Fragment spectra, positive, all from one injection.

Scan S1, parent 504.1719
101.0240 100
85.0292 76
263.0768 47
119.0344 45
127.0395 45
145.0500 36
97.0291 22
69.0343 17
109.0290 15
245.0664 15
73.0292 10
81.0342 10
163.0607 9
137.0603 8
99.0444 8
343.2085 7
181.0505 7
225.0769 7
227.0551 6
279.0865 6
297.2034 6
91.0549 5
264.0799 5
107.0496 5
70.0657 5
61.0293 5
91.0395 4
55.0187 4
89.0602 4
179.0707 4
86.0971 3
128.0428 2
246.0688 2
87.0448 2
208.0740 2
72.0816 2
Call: Ion C21H30NO13+, likely [M+NH4]+ of C21H26O13; structure open. Confidence 0.96. Elutes at 618 s.
Assigned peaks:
- 263.0768 = C10H15O8+
- 245.0664 = C10H13O7+
- 225.0769 = C11H13O5+
- 181.0505 = C9H9O4+
- 163.0607 = C6H11O5+
- 145.0500 = C6H9O4+
- 137.0603 = C8H9O2+
- 127.0395 = C6H7O3+
- 119.0344 = C4H7O4+
- 109.0290 = C6H5O2+
- 107.0496 = C7H7O+
- 101.0240 = C4H5O3+
- 99.0444 = C5H7O2+
- 97.0291 = C5H5O2+
- 91.0549 = C7H7+
- 91.0395 = C3H7O3+
- 85.0292 = C4H5O2+
- 81.0342 = C5H5O+
- 73.0292 = C3H5O2+
- 69.0343 = C4H5O+
- 61.0293 = C2H5O2+

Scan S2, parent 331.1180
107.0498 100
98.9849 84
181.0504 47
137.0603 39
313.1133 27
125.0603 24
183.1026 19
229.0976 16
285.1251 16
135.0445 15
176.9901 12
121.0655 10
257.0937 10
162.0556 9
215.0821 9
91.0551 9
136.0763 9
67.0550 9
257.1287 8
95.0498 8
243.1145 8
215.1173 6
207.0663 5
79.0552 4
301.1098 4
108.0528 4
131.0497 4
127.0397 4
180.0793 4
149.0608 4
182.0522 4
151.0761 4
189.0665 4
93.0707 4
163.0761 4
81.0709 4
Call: The ion is C18H19O6+. Confidence 0.95. Elutes at 619 s.
Candidates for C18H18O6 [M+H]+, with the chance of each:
- COc1ccc(C2COc3c(C)c(O)c(C)c(O)c3C2=O)c(O)c1 19%
- COc1ccc(C2Oc3cc(OC)cc(OC)c3C(=O)C2O)cc1 15%
- Smilachromanone, COc1cc2c(c(O)c1C)C(=O)C(O)(Cc1ccc(O)cc1)CO2 10%
- other 56%
Assigned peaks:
- 207.0663 = C11H11O4+
- 183.1026 = C10H15O3+
- 181.0504 = C9H9O4+
- 137.0603 = C8H9O2+
- 135.0445 = C8H7O2+
- 131.0497 = C9H7O+
- 127.0397 = C6H7O3+
- 125.0603 = C7H9O2+
- 121.0655 = C8H9O+
- 107.0498 = C7H7O+
- 95.0498 = C6H7O+
- 91.0551 = C7H7+
- 79.0552 = C6H7+
- 67.0550 = C5H7+

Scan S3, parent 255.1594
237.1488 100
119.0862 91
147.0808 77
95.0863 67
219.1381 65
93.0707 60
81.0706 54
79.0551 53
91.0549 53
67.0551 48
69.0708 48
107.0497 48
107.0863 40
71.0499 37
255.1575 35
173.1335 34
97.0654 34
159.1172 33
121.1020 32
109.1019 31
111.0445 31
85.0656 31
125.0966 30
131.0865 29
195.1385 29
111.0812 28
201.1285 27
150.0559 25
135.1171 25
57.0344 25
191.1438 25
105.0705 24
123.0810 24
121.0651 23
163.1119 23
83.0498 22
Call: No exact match. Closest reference: FA 18:2;O3 ([M+H-H2O]+ 311.2217), shifted by -56.0626 (-C4H8). Ion formula C14H23O4+. The formula is firmer than the structure. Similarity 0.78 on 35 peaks. Elutes at 619 s.
Assigned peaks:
- 255.1575 = C14H23O4+ (precursor)
- 237.1488 = C14H21O3+ (H2O lost)
- 201.1285 = C14H17O+ (3 H2O lost)
- 195.1385 = C12H19O2+ (C2H4O2 lost)
- 173.1335 = C13H17+ (CH6O4 lost)
- 163.1119 = C11H15O+ (C3H8O3 lost)
- 159.1172 = C12H15+ (C2H8O4 lost)
- 135.1171 = C10H15+
- 131.0865 = C10H11+
- 125.0966 = C8H13O+
- 123.0810 = C8H11O+
- 121.1020 = C9H13+
- 121.0651 = C8H9O+
- 119.0862 = C9H11+
- 111.0812 = C7H11O+
- 109.1019 = C8H13+
- 107.0863 = C8H11+
- 107.0497 = C7H7O+
- 105.0705 = C8H9+
- 97.0654 = C6H9O+
- 95.0863 = C7H11+
- 93.0707 = C7H9+
- 91.0549 = C7H7+
- 83.0498 = C5H7O+
- 81.0706 = C6H9+
- 79.0551 = C6H7+
- 69.0708 = C5H9+
- 67.0551 = C5H7+

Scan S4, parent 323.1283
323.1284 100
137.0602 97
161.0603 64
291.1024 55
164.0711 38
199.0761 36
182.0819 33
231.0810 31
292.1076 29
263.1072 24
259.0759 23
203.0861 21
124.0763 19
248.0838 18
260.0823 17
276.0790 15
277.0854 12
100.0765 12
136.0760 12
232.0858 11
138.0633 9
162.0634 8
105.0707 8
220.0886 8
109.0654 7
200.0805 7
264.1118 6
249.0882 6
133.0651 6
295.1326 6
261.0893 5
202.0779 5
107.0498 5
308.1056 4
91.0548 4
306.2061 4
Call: The ion is C20H19O4+. Confidence 1.00. Elutes at 621 s.
Assigned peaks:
- 323.1284 = C20H19O4+ (precursor)
- 291.1024 = C19H15O3+ (CH4O lost)
- 276.0790 = C18H12O3+•
- 263.1072 = C18H15O2+ (C2H4O2 lost)
- 259.0759 = C18H11O2+ (C2H8O2 lost)
- 248.0838 = C17H12O2+•
- 231.0810 = C17H11O+ (C3H8O3 lost)
- 203.0861 = C16H11+
- 199.0761 = C13H11O2+
- 161.0603 = C10H9O2+
- 137.0602 = C8H9O2+
- 133.0651 = C9H9O+
- 109.0654 = C7H9O+
- 107.0498 = C7H7O+
- 105.0707 = C8H9+
- 91.0548 = C7H7+

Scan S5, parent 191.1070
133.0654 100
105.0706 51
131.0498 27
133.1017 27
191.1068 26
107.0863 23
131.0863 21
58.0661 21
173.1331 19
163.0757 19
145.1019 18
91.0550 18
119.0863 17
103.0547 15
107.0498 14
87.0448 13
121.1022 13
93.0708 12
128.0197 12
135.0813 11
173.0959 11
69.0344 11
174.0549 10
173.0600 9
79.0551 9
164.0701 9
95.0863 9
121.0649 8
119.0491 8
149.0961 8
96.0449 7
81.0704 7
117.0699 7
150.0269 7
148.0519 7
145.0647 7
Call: The ion is C12H15O2+. Confidence 1.00. Elutes at 621 s.
Assigned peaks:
- 191.1068 = C12H15O2+ (precursor)
- 163.0757 = C10H11O2+ (C2H4 lost)
- 149.0961 = C10H13O+ (C2H2O lost)
- 145.1019 = C11H13+ (CH2O2 lost)
- 145.0647 = C10H9O+ (C2H6O lost)
- 135.0813 = C9H11O+ (C3H4O lost)
- 133.1017 = C10H13+ (C2H2O2 lost)
- 133.0654 = C9H9O+ (C3H6O lost)
- 131.0863 = C10H11+ (C2H4O2 lost)
- 131.0498 = C9H7O+ (C3H8O lost)
- 121.1022 = C9H13+ (C3H2O2 lost)
- 121.0649 = C8H9O+ (C4H6O lost)
- 119.0863 = C9H11+ (C3H4O2 lost)
- 119.0491 = C8H7O+ (C4H8O lost)
- 117.0699 = C9H9+ (C3H6O2 lost)
- 107.0863 = C8H11+ (C4H4O2 lost)
- 107.0498 = C7H7O+ (C5H8O lost)
- 105.0706 = C8H9+ (C4H6O2 lost)
- 103.0547 = C8H7+ (C4H8O2 lost)
- 95.0863 = C7H11+ (C5H4O2 lost)
- 93.0708 = C7H9+ (C5H6O2 lost)
- 91.0550 = C7H7+
- 87.0448 = C4H7O2+
- 81.0704 = C6H9+
- 79.0551 = C6H7+
- 69.0344 = C4H5O+

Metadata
Organism: Cyrtopodium glutiniferum
Acquired on: Q Exactive Plus
Preparation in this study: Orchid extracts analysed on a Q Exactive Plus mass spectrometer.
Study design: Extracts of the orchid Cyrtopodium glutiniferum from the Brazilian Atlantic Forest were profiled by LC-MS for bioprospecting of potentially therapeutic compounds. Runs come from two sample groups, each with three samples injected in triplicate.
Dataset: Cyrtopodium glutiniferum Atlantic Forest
